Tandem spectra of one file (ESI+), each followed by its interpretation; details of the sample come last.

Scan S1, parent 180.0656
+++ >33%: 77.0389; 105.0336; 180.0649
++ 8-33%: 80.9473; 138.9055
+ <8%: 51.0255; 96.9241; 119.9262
Composition C9H10NO3+; not identified further. Confidence 0.98. RT = 23 s.
Annotated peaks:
- 180.0649: precursor
- 105.0336: C7H5O+ (C2H5NO2 lost)
- 77.0389: C6H5+ (C3H5NO3 lost)

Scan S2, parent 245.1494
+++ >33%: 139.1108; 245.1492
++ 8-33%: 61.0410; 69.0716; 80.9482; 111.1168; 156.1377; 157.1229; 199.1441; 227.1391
Ion C11H21N2O4+, likely [M+H]+ of C11H20N2O4; structure open. Confidence 0.91. RT = 25 s.
Annotated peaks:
- 245.1492: precursor
- 227.1391: C11H19N2O3+ (H2O lost)
- 199.1441: C10H19N2O2+ (CH2O2 lost)
- 157.1229: C9H17O2+ (C2H4N2O2 lost)
- 156.1377: C9H18NO+ (C2H3NO3 lost)
- 139.1108: C9H15O+ (C2H6N2O3 lost)
- 111.1168: C8H15+ (C3H6N2O4 lost)
Candidates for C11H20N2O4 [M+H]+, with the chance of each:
- 39% 2-(carbamoylcarbamoyl)-2-ethyl-3-methylhexanoic acid, CCCC(C)C(CC)(C(=O)O)C(=O)NC(N)=O
- 61% none of these

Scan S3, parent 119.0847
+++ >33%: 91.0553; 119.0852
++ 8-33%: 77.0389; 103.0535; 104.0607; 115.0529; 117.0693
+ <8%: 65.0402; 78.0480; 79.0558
Composition C9H11+; not identified further. Confidence 1.00. RT = 38 s.
Annotated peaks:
- 119.0852: precursor
- 103.0535: C8H7+ (CH4 lost)
- 91.0553: C7H7+ (C2H4 lost)
- 77.0389: C6H5+ (C3H6 lost)

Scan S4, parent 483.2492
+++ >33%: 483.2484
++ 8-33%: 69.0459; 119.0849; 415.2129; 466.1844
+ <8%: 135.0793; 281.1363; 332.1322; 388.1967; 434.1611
Unknown. RT = 43 s

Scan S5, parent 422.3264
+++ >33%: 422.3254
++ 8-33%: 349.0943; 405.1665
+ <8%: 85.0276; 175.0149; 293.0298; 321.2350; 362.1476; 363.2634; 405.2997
Unassigned. RT = 63 s

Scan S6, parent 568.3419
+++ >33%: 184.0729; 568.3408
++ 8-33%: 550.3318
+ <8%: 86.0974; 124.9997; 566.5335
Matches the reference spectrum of LPC 22:6: C30H50NO7P, ion [M+H]+. Double-bond position and branching are not determined. RT = 65 s.
Annotated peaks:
- 568.3408: precursor
- 184.0729: C5H15NO4P+
- 124.9997: C2H6O4P+
- 86.0974: C5H12N+

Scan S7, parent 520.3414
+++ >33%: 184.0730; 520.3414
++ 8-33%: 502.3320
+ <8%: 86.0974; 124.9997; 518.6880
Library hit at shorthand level: LPC 18:2 | C26H50NO7P | [M+H]+. Double-bond position and branching are not determined. RT = 67 s.
Annotated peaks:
- 520.3414: precursor
- 502.3320: C26H49NO6P+ (H2O lost)
- 184.0730: C5H15NO4P+
- 124.9997: C2H6O4P+
- 86.0974: C5H12N+

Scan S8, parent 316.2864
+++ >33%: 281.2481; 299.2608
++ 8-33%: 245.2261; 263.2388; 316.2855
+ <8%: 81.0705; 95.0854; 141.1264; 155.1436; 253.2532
Ion C18H38NO3+, likely [M+NH4]+ of C18H34O3; structure open. Confidence 0.98. RT = 68 s.
Annotated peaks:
- 316.2855: precursor
- 299.2608: C18H35O3+ (NH3 lost)
- 281.2481: C18H33O2+ (H2O + NH3 lost)
- 263.2388: C18H31O+ (2 H2O + NH3 lost)
- 253.2532: C17H33O+ (CH5NO2 lost)
- 245.2261: C18H29+ (H9NO3 lost)
- 155.1436: C10H19O+ (C8H19NO2 lost)
Candidates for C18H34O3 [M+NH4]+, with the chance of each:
- 19% 10-Oxooctadecanoic acid, CCCCCCCCC(=O)CCCCCCCCC(=O)O
- 13% FA 18:1+1O, CCCCCCCCC1OC1CCCCCCCC(=O)O
- 10% 9-Oxooctadecanoic acid, CCCCCCCCCC(=O)CCCCCCCC(=O)O
- 3% 8-oxo-octadecanoic acid, CCCCCCCCCCC(=O)CCCCCCC(=O)O
- 3% 12-Oxooctadecanoic acid, CCCCCCC(=O)CCCCCCCCCCC(=O)O
- 52% none of these

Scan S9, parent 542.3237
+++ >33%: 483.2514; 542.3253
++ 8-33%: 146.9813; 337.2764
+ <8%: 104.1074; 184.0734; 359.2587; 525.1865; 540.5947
Ion C26H50NNaO7P+, likely [M+Na]+ of C26H50NO7P; structure open. Class: Glycerophospholipids. Confidence 0.96. RT = 71 s.
Annotated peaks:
- 542.3253: precursor
- 483.2514: C23H41NaO7P+ (C3H9N lost)
- 146.9813: C2H5NaO4P+

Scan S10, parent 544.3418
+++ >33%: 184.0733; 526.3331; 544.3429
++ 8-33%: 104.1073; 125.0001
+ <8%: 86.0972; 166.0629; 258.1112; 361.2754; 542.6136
Fragments are those of a lysophosphatidylcholine. Mass fits LPC 20:4, C28H50NO7P, as [M+H]+. The chain is known only by its carbons and double bonds. RT = 71 s.
Annotated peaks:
- 544.3429: precursor
- 526.3331: C28H49NO6P+ (H2O lost)
- 184.0733: C5H15NO4P+
- 125.0001: C2H6O4P+
- 104.1073: C5H14NO+
- 86.0972: C5H12N+

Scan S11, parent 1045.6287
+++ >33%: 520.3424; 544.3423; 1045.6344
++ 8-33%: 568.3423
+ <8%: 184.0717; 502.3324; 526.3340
No confident match or formula. RT = 80 s

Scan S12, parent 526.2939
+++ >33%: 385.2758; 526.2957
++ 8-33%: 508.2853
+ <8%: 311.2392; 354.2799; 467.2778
Lipid: LPE 22:6 (C27H44NO7P, [M+H]+). RT = 81 s.
Annotated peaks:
- 526.2957: precursor
- 508.2853: C27H43NO6P+ (H2O lost)
- 385.2758: C25H37O3+ (C2H8NO4P lost)

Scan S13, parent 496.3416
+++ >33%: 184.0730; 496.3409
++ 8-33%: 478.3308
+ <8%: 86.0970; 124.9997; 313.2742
Composition C24H51NO7P+; not identified further. Confidence 0.99. RT = 83 s.
Annotated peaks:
- 496.3409: precursor
- 478.3308: C24H49NO6P+ (H2O lost)
- 184.0730: C5H15NO4P+
- 124.9997: C2H6O4P+

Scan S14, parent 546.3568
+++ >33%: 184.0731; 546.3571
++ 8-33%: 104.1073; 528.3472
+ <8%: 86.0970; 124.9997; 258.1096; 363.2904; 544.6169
LPC 20:3, C28H52NO7P, [M+H]+; lysophosphatidylcholine by its class-specific fragments. Double-bond position and branching are not determined. RT = 88 s.
Annotated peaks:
- 546.3571: precursor
- 528.3472: C28H51NO6P+ (H2O lost)
- 184.0731: C5H15NO4P+
- 124.9997: C2H6O4P+
- 104.1073: C5H14NO+

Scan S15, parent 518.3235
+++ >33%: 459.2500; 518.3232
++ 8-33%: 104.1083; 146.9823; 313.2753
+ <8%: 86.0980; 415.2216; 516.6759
C24H50NO7P, seen as [M+Na]+: LPC 16:0. Branching and the place of the chain on the backbone are not determined. RT = 93 s.
Annotated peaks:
- 518.3232: precursor
- 459.2500: C21H41NaO7P+ (C3H9N lost)
- 313.2753: C19H37O3+
- 146.9823: C2H5NaO4P+
- 104.1083: C5H14NO+

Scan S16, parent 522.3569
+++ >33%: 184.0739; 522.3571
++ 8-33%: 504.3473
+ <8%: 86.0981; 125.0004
Composition C26H53NO7P+; not identified further. Class: Glycerophospholipids. Confidence 1.00. RT = 94 s.
Annotated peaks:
- 522.3571: precursor
- 504.3473: C26H51NO6P+ (H2O lost)
- 184.0739: C5H15NO4P+
- 125.0004: C2H6O4P+

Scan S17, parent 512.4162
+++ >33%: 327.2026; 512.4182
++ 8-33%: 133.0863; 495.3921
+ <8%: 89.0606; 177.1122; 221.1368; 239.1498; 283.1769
Ion C26H58NO8+, likely [M+NH4]+ of C26H54O8; structure open. Class: Organooxygen compounds. Confidence 0.97. RT = 96 s.
Annotated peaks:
- 512.4182: precursor
- 495.3921: C26H55O8+ (NH3 lost)
- 327.2026: C14H31O8+ (C12H27N lost)
- 239.1498: C10H23O6+
- 177.1122: C8H17O4+
- 133.0863: C6H13O3+
- 89.0606: C4H9O2+
Candidates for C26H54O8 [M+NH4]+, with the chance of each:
- 18% Dodecylheptaglycol, CCCCCCCCCCCCOCCOCCOCCOCCOCCOCCOCCO
- 7% CCCCCCCCCCC(C)OCCOCCOCCOCCOCCOCCOCCO (in silico)
- 6% CCCCCCCC(CCCC)OCCOCCOCCOCCOCCOCCOCCO
- 69% none of these

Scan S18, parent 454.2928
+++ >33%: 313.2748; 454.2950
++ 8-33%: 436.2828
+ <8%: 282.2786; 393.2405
LPE 16:0, C21H44NO7P, [M+H]+; lysophosphatidylethanolamine by its class-specific fragments. RT = 101 s.
Annotated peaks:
- 454.2950: precursor
- 436.2828: C21H43NO6P+ (H2O lost)
- 393.2405: C19H38O6P+ (C2H7NO lost)
- 313.2748: C19H37O3+ (C2H8NO4P lost)
- 282.2786: C18H36NO+ (C3H9O6P lost)

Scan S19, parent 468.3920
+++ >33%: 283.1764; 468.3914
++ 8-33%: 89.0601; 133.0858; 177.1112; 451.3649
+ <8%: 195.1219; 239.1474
Ion C24H54NO7+, likely [M+NH4]+ of C24H50O7; structure open. Confidence 0.98. RT = 101 s.
Annotated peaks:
- 468.3914: precursor
- 451.3649: C24H51O7+ (NH3 lost)
- 283.1764: C12H27O7+ (C12H27N lost)
Candidates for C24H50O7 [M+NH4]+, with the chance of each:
- 45% Hexaethylene glycol monododecyl ether, CCCCCCCCCCCCOCCOCCOCCOCCOCCOCCO
- 4% CCCCCCCCCCC(C)OCCOCCOCCOCCOCCOCCO (in silico)
- 3% CCCCCCCC(CCCC)OCCOCCOCCOCCOCCOCCO
- 48% none of these

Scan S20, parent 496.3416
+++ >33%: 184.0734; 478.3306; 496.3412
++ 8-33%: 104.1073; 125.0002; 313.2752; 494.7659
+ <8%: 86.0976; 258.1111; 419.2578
Fragments are those of a lysophosphatidylcholine. Mass fits LPC 16:0, C24H50NO7P, as [M+H]+. The spectrum gives chain length, not branching or attachment site. RT = 104 s.
Annotated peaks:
- 496.3412: precursor
- 478.3306: C24H49NO6P+ (H2O lost)
- 419.2578: C21H40O6P+ (C3H11NO lost)
- 313.2752: C19H37O3+ (C5H14NO4P lost)
- 184.0734: C5H15NO4P+
- 125.0002: C2H6O4P+
- 104.1073: C5H14NO+
- 86.0976: C5H12N+

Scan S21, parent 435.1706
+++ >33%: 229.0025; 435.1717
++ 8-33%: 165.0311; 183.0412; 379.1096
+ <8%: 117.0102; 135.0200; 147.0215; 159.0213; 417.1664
Ion C19H33O7P2+, likely [M+H]+ of C19H32O7P2; structure open. Confidence 0.94. RT = 113 s.
Annotated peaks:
- 435.1717: precursor
- 379.1096: C15H25O7P2+ (C4H8 lost)
- 229.0025: C5H11O6P2+
- 165.0311: C5H10O4P+
- 159.0213: C6H8O3P+
Candidates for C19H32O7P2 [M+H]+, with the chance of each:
- 20% CC(C)(C)c1ccc(OP2OCC(CO)(COP(O)O)CO2)c(C(C)(C)C)c1 (in silico)
- 80% none of these

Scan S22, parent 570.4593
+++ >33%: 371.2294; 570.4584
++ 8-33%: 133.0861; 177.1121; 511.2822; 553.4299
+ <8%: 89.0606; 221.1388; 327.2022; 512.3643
Ion C29H64NO9+, likely [M+NH4]+ of C29H60O9; structure open. Confidence 0.95. RT = 114 s.
Annotated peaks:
- 570.4584: precursor
- 553.4299: C29H61O9+ (NH3 lost)
- 371.2294: C16H35O9+ (C13H29N lost)
- 327.2022: C14H31O8+
- 221.1388: C10H21O5+
- 177.1121: C8H17O4+
- 133.0861: C6H13O3+
- 89.0606: C4H9O2+
Candidates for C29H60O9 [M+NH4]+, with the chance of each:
- 23% CCCCCCCCCCCC(C)OCCOCCOCCOCCOCCOCCOCCOCCO
- 6% CCCCCCCCCCCCCOCCOCCOCCOCCOCCOCCOCCOCCO
- 3% CCCCCCC(CCCCCC)OCCOCCOCCOCCOCCOCCOCCOCCO (in silico)
- 68% none of these

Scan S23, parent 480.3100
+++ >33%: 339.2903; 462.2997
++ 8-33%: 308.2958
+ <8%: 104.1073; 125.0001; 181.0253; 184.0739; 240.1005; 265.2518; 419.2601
lysophosphatidylethanolamine; LPE 18:1; C23H46NO7P; [M+H]+. The chain is known only by its carbons and double bonds. RT = 116 s.
Annotated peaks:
- 462.2997: C23H45NO6P+ (H2O lost)
- 339.2903: C21H39O3+ (C2H8NO4P lost)
- 308.2958: C20H38NO+ (C3H9O6P lost)

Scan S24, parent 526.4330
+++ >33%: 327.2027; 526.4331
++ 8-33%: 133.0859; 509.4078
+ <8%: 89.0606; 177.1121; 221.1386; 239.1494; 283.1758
Ion C27H60NO8+, likely [M+NH4]+ of C27H56O8; structure open. Confidence 0.92. RT = 117 s.
Annotated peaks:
- 526.4331: precursor
- 509.4078: C27H57O8+ (NH3 lost)
- 327.2027: C14H31O8+ (C13H29N lost)
- 283.1758: C12H27O7+

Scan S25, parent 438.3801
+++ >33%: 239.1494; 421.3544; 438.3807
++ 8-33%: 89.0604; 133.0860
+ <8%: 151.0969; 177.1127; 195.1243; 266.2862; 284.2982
Ion C23H52NO6+, likely [M+NH4]+ of C23H48O6; structure open. Class: Organooxygen compounds. Confidence 0.98. RT = 124 s.
Annotated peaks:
- 438.3807: precursor
- 421.3544: C23H49O6+ (NH3 lost)
- 239.1494: C10H23O6+ (C13H29N lost)
Candidates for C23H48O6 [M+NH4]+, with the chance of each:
- 20% 2-[2-[2-[2-(2-tridecoxyethoxy)ethoxy]ethoxy]ethoxy]ethanol, CCCCCCCCCCCCCOCCOCCOCCOCCOCCO
- 8% CCCCCCCCCCCC(C)OCCOCCOCCOCCOCCO (in silico)
- 3% CC(C)CC(C)CCCC(C)CCOCCOCCOCCOCCOCCO
- 69% none of these

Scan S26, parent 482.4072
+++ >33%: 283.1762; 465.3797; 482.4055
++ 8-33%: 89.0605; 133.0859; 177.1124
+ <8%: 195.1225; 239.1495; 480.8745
Ion C25H56NO7+, likely [M+NH4]+ of C25H52O7; structure open. Confidence 0.94. RT = 124 s.
Annotated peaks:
- 482.4055: precursor
- 465.3797: C25H53O7+ (NH3 lost)
- 283.1762: C12H27O7+ (C13H29N lost)
- 239.1495: C10H23O6+
Candidates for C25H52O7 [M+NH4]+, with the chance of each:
- 22% CCCCCCCCCCCCCOCCOCCOCCOCCOCCOCCO
- 10% CCCCCCCCCCCC(C)OCCOCCOCCOCCOCCOCCO (in silico)
- 68% none of these

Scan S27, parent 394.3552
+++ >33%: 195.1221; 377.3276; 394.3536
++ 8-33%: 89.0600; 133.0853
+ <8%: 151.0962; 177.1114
Ion C21H48NO5+, likely [M+NH4]+ of C21H44O5; structure open. Confidence 0.95. RT = 128 s.
Annotated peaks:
- 394.3536: precursor
- 377.3276: C21H45O5+ (NH3 lost)
- 195.1221: C8H19O5+ (C13H29N lost)
- 151.0962: C6H15O4+
Candidates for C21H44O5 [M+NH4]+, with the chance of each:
- 26% 2-[2-[2-(2-tridecoxyethoxy)ethoxy]ethoxy]ethanol, CCCCCCCCCCCCCOCCOCCOCCOCCO
- 3% 2-[2-[2-[2-(11-methyldodecoxy)ethoxy]ethoxy]ethoxy]ethanol, CC(C)CCCCCCCCCCOCCOCCOCCOCCO
- 71% none of these

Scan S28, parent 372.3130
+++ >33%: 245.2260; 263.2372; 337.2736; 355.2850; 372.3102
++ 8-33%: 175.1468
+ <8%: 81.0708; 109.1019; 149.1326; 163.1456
Composition C21H42NO4+; not identified further. Confidence 1.00. RT = 134 s.
Annotated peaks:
- 372.3102: precursor
- 355.2850: C21H39O4+ (NH3 lost)
- 337.2736: C21H37O3+ (H2O + NH3 lost)
- 263.2372: C18H31O+ (C3H11NO3 lost)
- 245.2260: C18H29+ (C3H13NO4 lost)
- 175.1468: C13H19+ (C8H23NO4 lost)
- 149.1326: C11H17+
- 109.1019: C8H13+
- 81.0708: C6H9+

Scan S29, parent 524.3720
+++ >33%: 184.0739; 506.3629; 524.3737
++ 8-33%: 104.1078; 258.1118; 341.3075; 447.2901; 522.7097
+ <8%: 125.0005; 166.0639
LPC 18:0, C26H54NO7P, [M+H]+; lysophosphatidylcholine by its class-specific fragments. Branching and the place of the chain on the backbone are not determined. RT = 141 s.
Annotated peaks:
- 524.3737: precursor
- 506.3629: C26H53NO6P+ (H2O lost)
- 447.2901: C23H44O6P+ (C3H11NO lost)
- 184.0739: C5H15NO4P+
- 125.0005: C2H6O4P+
- 104.1078: C5H14NO+

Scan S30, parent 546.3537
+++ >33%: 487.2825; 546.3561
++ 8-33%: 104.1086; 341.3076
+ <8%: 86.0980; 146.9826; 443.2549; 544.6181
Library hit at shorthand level: LPC 18:0 | C26H54NO7P | [M+Na]+. The spectrum gives chain length, not branching or attachment site. RT = 142 s.
Annotated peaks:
- 546.3561: precursor
- 487.2825: C23H45NaO7P+ (C3H9N lost)
- 443.2549: C21H41NaO6P+ (C5H13NO lost)
- 146.9826: C2H5NaO4P+

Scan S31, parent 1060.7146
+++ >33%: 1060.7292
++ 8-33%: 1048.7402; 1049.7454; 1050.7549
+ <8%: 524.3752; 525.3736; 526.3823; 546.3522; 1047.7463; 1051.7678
No annotation. RT = 145 s

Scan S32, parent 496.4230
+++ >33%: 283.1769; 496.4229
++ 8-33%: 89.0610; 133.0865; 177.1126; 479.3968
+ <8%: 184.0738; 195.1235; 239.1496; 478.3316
Ion C26H58NO7+, likely [M+NH4]+ of C26H54O7; structure open. Confidence 0.99. RT = 149 s.
Annotated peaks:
- 496.4229: precursor
- 479.3968: C26H55O7+ (NH3 lost)
- 283.1769: C12H27O7+
Candidates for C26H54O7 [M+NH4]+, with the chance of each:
- 30% 3,6,9,12,15,18-Hexaoxadotriacontan-1-ol, CCCCCCCCCCCCCCOCCOCCOCCOCCOCCOCCO
- 7% CCCCCCCCCCCCC(C)OCCOCCOCCOCCOCCOCCO (in silico)
- 63% none of these

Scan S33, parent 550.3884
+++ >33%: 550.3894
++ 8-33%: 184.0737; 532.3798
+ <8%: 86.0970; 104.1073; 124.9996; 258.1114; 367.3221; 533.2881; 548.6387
LPC 20:1, C28H56NO7P, [M+H]+; lysophosphatidylcholine by its class-specific fragments. RT = 152 s.
Annotated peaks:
- 550.3894: precursor
- 532.3798: C28H55NO6P+ (H2O lost)
- 367.3221: C23H43O3+ (C5H14NO4P lost)
- 184.0737: C5H15NO4P+
- 124.9996: C2H6O4P+
- 104.1073: C5H14NO+

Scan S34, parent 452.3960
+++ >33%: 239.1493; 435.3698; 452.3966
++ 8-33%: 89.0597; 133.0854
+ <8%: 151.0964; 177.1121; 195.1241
Ion C24H54NO6+, likely [M+NH4]+ of C24H50O6; structure open. Confidence 0.98. RT = 153 s.
Annotated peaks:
- 452.3966: precursor
- 435.3698: C24H51O6+ (NH3 lost)
- 239.1493: C10H23O6+
Candidates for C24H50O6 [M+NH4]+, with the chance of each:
- 43% CCCCCCCCCCCCCCOCCOCCOCCOCCOCCO
- 5% CCCCCCCCCCCCC(C)OCCOCCOCCOCCOCCO (in silico)
- 52% none of these

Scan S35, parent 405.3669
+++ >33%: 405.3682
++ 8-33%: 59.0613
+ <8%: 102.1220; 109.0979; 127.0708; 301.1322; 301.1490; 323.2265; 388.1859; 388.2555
No confident match or formula. RT = 170 s

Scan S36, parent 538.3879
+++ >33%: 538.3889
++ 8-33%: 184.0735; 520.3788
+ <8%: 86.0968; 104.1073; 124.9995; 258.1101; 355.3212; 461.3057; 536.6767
Level 3: LPC 19:0 | C27H56NO7P | [M+H]+. RT = 172 s.
Annotated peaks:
- 538.3889: precursor
- 520.3788: C27H55NO6P+ (H2O lost)
- 355.3212: C22H43O3+ (C5H14NO4P lost)
- 184.0735: C5H15NO4P+
- 104.1073: C5H14NO+

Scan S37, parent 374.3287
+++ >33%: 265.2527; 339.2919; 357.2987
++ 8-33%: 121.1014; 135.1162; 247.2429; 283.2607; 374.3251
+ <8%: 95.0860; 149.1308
[M+NH4]+ of MG 18:1, C21H40O4. Confidence 0.91. RT = 174 s.
Annotated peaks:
- 374.3251: precursor
- 357.2987: C21H41O4+ (NH3 lost)
- 339.2919: C21H39O3+ (H2O + NH3 lost)
- 283.2607: C18H35O2+ (C3H9NO2 lost)
- 265.2527: C18H33O+ (C3H11NO3 lost)
- 247.2429: C18H31+ (C3H13NO4 lost)
- 135.1162: C10H15+
- 121.1014: C9H13+
- 95.0860: C7H11+

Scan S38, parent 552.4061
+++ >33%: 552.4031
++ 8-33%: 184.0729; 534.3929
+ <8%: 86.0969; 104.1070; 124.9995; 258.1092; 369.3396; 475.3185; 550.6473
lysophosphatidylcholine; LPC 20:0; C28H58NO7P; [M+H]+. The spectrum gives chain length, not branching or attachment site. RT = 195 s.
Annotated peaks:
- 552.4031: precursor
- 534.3929: C28H57NO6P+ (H2O lost)
- 184.0729: C5H15NO4P+
- 104.1070: C5H14NO+

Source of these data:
Source: Mus musculus
Material: plasma
Strain: C57BL/6
Time: 24 weeks of age
Treatment: high-fat diet
Dataset: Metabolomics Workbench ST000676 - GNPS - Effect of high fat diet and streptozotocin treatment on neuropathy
